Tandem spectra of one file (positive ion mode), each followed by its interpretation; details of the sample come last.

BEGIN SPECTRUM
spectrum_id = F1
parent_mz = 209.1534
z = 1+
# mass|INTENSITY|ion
163.1474|202|C12H19+ (CH2O2 lost)
135.1170|93|C10H15+ (C3H6O2 lost)
135.0809|68|C9H11O+ (C4H10O lost)
133.1001|76|C10H13+ (C3H8O2 lost)
121.1021|312|C9H13+ (C4H8O2 lost)
119.0856|93|C9H11+ (C4H10O2 lost)
111.0793|89|
109.1004|121|C8H13+ (C5H8O2 lost)
108.0885|93|
107.0853|1000|C8H11+ (C5H10O2 lost)
107.0492|71|C7H7O+ (C6H14O lost)
106.0740|65|
105.0692|273|C8H9+ (C5H12O2 lost)
95.0860|274|C7H11+ (C6H10O2 lost)
93.0698|532|C7H9+ (C6H12O2 lost)
91.0540|392|C7H7+ (C6H14O2 lost)
81.0714|149|
79.0532|241|C6H7+ (C7H14O2 lost)
END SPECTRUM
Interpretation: The ion is C13H21O2+. (p = 1.00). Observed at 3.3 min.

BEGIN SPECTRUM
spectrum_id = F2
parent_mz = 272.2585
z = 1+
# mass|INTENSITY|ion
272.2596|189|precursor
256.2639|121|
255.2551|143|
254.2485|1000|C16H32NO+ (H2O lost)
123.0796|70|C8H11O+ (C8H23NO lost)
106.0853|52|C4H12NO2+ (C12H22 lost)
100.0753|163|C5H10NO+ (C11H24O lost)
88.0775|85|
86.0603|178|C4H8NO+ (C12H26O lost)
END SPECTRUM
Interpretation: Ion C16H34NO2+, likely [M+H]+ of C16H33NO2; structure open. (p = 0.80). Observed at 5.4 min.
Structure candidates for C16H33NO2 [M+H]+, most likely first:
  CCCCCCCCCCCCN1CCOC(O)C1 (in silico) 11%
  not listed 89%

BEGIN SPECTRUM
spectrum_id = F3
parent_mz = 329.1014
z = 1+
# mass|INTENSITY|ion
296.0999|48|
295.0963|287|
277.0852|174|
271.0987|120|
268.1057|110|
267.1014|1000|C17H15O3+ (CH2O3 lost)
253.0866|138|C16H13O3+ (C2H4O3 lost)
250.0944|55|
249.0909|493|C17H13O2+ (CH4O4 lost)
239.1064|81|C16H15O2+ (C2H2O4 lost)
225.0903|470|C15H13O2+ (C3H4O4 lost)
221.0953|272|C16H13O+ (C2H4O5 lost)
210.0672|104|C14H10O2+•
207.0821|112|
197.0957|53|C14H13O+ (C4H4O5 lost)
179.0859|63|C14H11+ (C4H6O6 lost)
145.0653|50|C10H9O+ (C8H8O5 lost)
107.0488|98|C7H7O+
END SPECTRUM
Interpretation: Ion C18H17O6+, likely [M+H]+ of C18H16O6; structure open. (p = 0.79). Observed at 3.7 min.

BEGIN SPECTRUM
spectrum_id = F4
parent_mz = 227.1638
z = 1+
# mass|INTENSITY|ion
163.1478|730|C12H19+ (CH2O2 + H2O lost)
153.0925|108|
135.1160|195|C10H15+ (C3H8O3 lost)
135.0799|96|
125.0602|111|C7H9O2+ (C6H14O lost)
121.1004|489|C9H13+ (C4H10O3 lost)
119.0863|119|C9H11+ (C4H12O3 lost)
111.0436|112|C6H7O2+ (C7H16O lost)
109.1008|138|C8H13+ (C5H10O3 lost)
107.0848|1000|C8H11+ (C5H12O3 lost)
105.0689|171|C8H9+ (C5H14O3 lost)
97.0643|83|C6H9O+ (C7H14O2 lost)
95.0854|326|C7H11+ (C6H12O3 lost)
95.0498|80|C6H7O+ (C7H16O2 lost)
93.0699|339|C7H9+ (C6H14O3 lost)
91.0531|239|
81.0689|127|C6H9+ (C7H14O3 lost)
79.0550|109|C6H7+ (C7H16O3 lost)
END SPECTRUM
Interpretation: The ion is C13H23O3+. (p = 1.00). Observed at 3.3 min.

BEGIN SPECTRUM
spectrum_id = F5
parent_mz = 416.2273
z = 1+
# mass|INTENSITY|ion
416.2282|258|precursor
290.1418|40|
242.1400|34|
231.0540|40|
228.1226|76|C11H18NO4+ (C9H16O4 lost)
217.1261|32|
216.1231|277|C10H18NO4+
213.0420|59|
203.1112|49|
202.1071|1000|C9H16NO4+
162.0818|37|
159.0667|122|
145.0489|316|C6H9O4+
123.1171|280|C9H15+
115.0401|64|
102.0917|56|C5H12NO+
99.0428|45|
81.0700|38|
END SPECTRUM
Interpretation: Ion C20H34NO8+, likely [M+H]+ of C20H33NO8; structure open. (p = 0.92). Observed at 3.0 min.
Structure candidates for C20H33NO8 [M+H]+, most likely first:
  COC(=O)CCC(=O)OC1CC(C)(C)N(CCOC(=O)CCC(=O)O)C(C)(C)C1 (in silico) 21%
  not listed 79%

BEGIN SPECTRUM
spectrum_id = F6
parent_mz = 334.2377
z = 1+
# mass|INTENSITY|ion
334.2388|1000|precursor
299.1281|18|
291.2115|17|
290.2102|50|C18H28NO2+ (C2H4O lost)
272.2018|118|C18H26NO+ (C2H6O2 lost)
239.0616|16|
190.1180|24|
178.1202|21|
176.1071|32|C11H14NO+ (C9H18O2 lost)
175.0742|19|
162.0873|17|
137.0986|21|
97.0657|16|C6H9O+
END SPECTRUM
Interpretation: The ion is C20H32NO3+. (p = 0.91). Observed at 4.3 min.

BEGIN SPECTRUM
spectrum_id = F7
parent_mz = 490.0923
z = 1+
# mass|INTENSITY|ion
473.0948|114|
472.0854|343|C19H15FN7O5S+ (H2O lost)
455.0764|114|C19H15N6O6S+ (H2FN lost)
454.0783|235|
405.2816|147|
404.2747|125|
387.2856|98|
386.2717|255|
189.9792|102|
188.9854|181|
187.9830|1000|
169.9722|298|
159.0816|91|
143.0868|313|
137.0590|100|
129.1022|187|
119.0871|104|
117.0700|216|
END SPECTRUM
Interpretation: The ion is best explained as C19H17FN7O6S+. Observed at 4.7 min.

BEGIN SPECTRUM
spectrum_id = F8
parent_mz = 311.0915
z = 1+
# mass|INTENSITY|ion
311.0885|50|precursor
275.0713|40|C18H11O3+ (2 H2O lost)
267.1008|38|
265.0851|111|C17H13O3+ (CH2O2 lost)
253.0853|38|
249.0863|49|
248.0780|172|
247.0749|1000|C17H11O2+ (CH2O2 + H2O lost)
237.0908|107|C16H13O2+ (C2H2O3 lost)
231.0806|43|C17H11O+ (CH4O4 lost)
221.0956|35|
219.0809|154|C16H11O+ (C2H4O4 lost)
211.0762|79|C14H11O2+ (C4H4O3 lost)
191.0842|62|
147.0450|38|
145.0640|61|C10H9O+ (C8H6O4 lost)
121.0285|36|
107.0488|130|C7H7O+
END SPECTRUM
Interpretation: Ion C18H15O5+, likely [M+H]+ of C18H14O5; structure open. (p = 0.88). Observed at 3.5 min.

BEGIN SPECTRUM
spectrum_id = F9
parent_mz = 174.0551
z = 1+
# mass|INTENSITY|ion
147.0636|55|
146.0603|466|C9H8NO+ (CO lost)
129.0488|130|
128.0493|1000|C9H6N+ (CH2O2 lost)
122.0180|23|
101.0382|20|C8H5+ (C2H3NO2 lost)
END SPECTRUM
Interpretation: [M+H]+ of 2-quinolinecarboxylic acid (C10H7NO2); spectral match. O=C(O)c1ccc2ccccc2n1. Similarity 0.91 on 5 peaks. Observed at 1.4 min.

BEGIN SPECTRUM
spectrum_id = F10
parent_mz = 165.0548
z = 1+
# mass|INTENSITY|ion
148.0473|95|
147.0436|449|C9H7O2+ (H2O lost)
129.0405|45|
121.0655|78|C8H9O+ (CO2 lost)
120.0537|193|
119.0485|848|C8H7O+ (CH2O2 lost)
116.0309|64|
107.0495|180|C7H7O+ (C2H2O2 lost)
104.0576|50|
103.0545|127|C8H7+ (CH2O3 lost)
95.0487|63|C6H7O+ (C3H2O2 lost)
92.0587|122|
91.0539|1000|C7H7+ (C2H2O3 lost)
84.9594|246|
65.0390|73|C5H5+ (C4H4O3 lost)
END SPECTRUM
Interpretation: The ion is C9H9O3+. Likely class: Cinnamic acids and derivatives. (p = 1.00). Observed at 2.9 min.

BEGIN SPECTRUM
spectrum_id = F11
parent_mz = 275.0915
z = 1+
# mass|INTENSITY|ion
273.1678|149|
230.0892|116|
229.0860|658|C14H13O3+ (CH2O2 lost)
211.0769|182|
193.0667|99|
183.0807|290|C13H11O+ (C2H4O4 lost)
181.0704|178|
165.0693|434|C13H9+ (C2H6O5 lost)
161.0967|97|C11H13O+ (C4H2O4 lost)
155.0855|192|C12H11+ (C3H4O5 lost)
145.0635|133|
141.0695|96|C11H9+ (C4H6O5 lost)
136.0526|157|C8H8O2+•
135.0454|648|
121.0288|109|C7H5O2+ (C8H10O3 lost)
119.0477|377|
107.0491|1000|C7H7O+ (C8H8O4 lost)
91.0554|200|
END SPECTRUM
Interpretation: Ion C15H15O5+, likely [M+H]+ of C15H14O5; structure open. (p = 0.98). Observed at 3.3 min.
Structure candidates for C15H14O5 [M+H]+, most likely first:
  O=C(O)C(Cc1ccc(O)cc1)c1cc(O)cc(O)c1 (in silico) 6%
  3-(2,4-dihydroxyphenyl)-2-(4-hydroxyphenyl)propanoic acid, O=C(O)C(Cc1ccc(O)cc1O)c1ccc(O)cc1 3%
  O=C(O)C(Cc1cccc(O)c1)c1cc(O)cc(O)c1 (in silico) 3%
  not listed 88%

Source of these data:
Source: Ceratotherium simum simum
Acquired on: maXis
Preparation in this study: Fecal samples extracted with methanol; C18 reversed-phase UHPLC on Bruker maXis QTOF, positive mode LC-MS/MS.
Material: feces
Method: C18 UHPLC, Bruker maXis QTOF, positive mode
Extract: methanol
Study: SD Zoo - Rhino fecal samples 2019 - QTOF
